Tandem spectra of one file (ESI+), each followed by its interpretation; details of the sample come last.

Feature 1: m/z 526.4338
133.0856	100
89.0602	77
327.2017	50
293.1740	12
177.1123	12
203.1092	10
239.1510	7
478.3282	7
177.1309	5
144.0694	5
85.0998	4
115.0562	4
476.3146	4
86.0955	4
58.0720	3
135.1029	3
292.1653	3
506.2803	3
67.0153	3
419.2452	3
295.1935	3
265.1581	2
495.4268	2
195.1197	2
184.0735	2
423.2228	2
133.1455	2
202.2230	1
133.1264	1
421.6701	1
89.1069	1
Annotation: C27H60NO8+; most likely C27H56O8 as [M+NH4]+. No structure assigned. Likely class: Organooxygen compounds. (p = 0.95). Elutes at 17.7 min.
Chance of each structure for C27H56O8 [M+NH4]+: CCCCCCCCCCCCCOCCOCCOCCOCCOCCOCCOCCO (19%) | CCCCCCCCCCCC(C)OCCOCCOCCOCCOCCOCCOCCO (in silico) (10%) | something else (71%)
Peak assignments: 327.2017 C14H31O8+ loss of C13H29N | 85.0998 C6H13+

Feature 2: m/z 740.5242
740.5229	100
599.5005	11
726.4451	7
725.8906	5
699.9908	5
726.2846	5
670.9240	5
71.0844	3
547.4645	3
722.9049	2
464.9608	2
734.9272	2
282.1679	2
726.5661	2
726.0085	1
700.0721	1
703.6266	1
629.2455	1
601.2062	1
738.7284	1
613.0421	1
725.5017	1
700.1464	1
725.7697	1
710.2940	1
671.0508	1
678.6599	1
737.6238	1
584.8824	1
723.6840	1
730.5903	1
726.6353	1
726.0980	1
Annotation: PE 36:4, C41H74NO8P, [M+H]+; phosphatidylethanolamine by its class-specific fragments. Elutes at 17.9 min.
Peak assignments: 740.5229 C41H75NO8P+ (precursor) | 599.5005 C39H67O4+ loss of C2H8NO4P | 282.1679 C15H24NO4+ | 71.0844 C5H11+

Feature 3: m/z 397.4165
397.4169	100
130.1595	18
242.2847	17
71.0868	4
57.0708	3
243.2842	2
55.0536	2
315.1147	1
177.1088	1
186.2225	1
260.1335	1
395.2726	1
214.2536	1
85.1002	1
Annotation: C25H53N2O+; most likely C25H52N2O as [M+H]+. No structure assigned. Likely class: Organic carbonic acids and derivatives. (p = 0.98). Elutes at 16.4 min.
Chance of each structure for C25H52N2O [M+H]+: CCCCCCCCCCCCCCCCNC(=O)NCCCCCCCC (in silico) (21%) | 1,1,3-tris(2-ethylhexyl)urea, CCCCC(CC)CNC(=O)N(CC(CC)CCCC)CC(CC)CCCC (4%) | something else (75%)
Peak assignments: 397.4169 C25H53N2O+ (precursor) | 242.2847 C16H36N+ loss of C9H17NO | 130.1595 C8H20N+ | 57.0708 C4H9+ | 55.0536 C4H7+

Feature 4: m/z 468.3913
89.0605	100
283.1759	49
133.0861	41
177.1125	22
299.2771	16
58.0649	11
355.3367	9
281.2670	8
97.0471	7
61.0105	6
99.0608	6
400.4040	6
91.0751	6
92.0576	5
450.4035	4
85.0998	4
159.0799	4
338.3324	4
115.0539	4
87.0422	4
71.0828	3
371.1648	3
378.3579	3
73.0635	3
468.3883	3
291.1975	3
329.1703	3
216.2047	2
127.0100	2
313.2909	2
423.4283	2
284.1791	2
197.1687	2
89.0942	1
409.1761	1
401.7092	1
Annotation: C24H54NO7+; most likely C24H50O7 as [M+NH4]+. No structure assigned. Likely class: Organooxygen compounds. (p = 0.92). Elutes at 17.3 min.
Chance of each structure for C24H50O7 [M+NH4]+: Hexaethylene glycol monododecyl ether, CCCCCCCCCCCCOCCOCCOCCOCCOCCOCCO (12%) | CCCCCCCCCCC(C)OCCOCCOCCOCCOCCOCCO (in silico) (6%) | CCCCCCCC(CCCC)OCCOCCOCCOCCOCCOCCO (4%) | something else (78%)
Peak assignments: 468.3883 C24H54NO7+ (precursor) | 283.1759 C12H27O7+ loss of C12H27N | 159.0799 C11H11O+ | 91.0751 C4H11O2+ | 85.0998 C6H13+

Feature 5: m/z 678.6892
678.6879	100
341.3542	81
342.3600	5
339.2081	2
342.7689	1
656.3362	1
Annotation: Unknown. Elutes at 17.5 min.

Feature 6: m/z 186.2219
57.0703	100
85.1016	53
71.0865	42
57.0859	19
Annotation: Composition C12H28N+; not identified further. Likely class: Organonitrogen compounds. (p = 1.00). Elutes at 17.6 min.
Peak assignments: 85.1016 C6H13+ loss of C6H15N | 71.0865 C5H11+ loss of C7H17N | 57.0703 C4H9+ loss of C8H19N

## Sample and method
Organism: Mus musculus
MS platform: 6545 Q-TOF LC/MS
Preparation in this study: BALF extracted with chloroform-methanol-water (1:3:1); Agilent 6545 Q-TOF, Poroshell 120 SB-C18 reversed-phase column, positive ESI mode, MS1 threshold 1E4, MS2 1E3.
Extract: chloroform-methanol-water (1:3:1)
Latitude and longitude as deposited: 40.00 N, 83.02 W
Treatment: ARDS, engineered EVs (IL4)
Health: ARDS
Material: bronchoalveolar lavage fluid
Project: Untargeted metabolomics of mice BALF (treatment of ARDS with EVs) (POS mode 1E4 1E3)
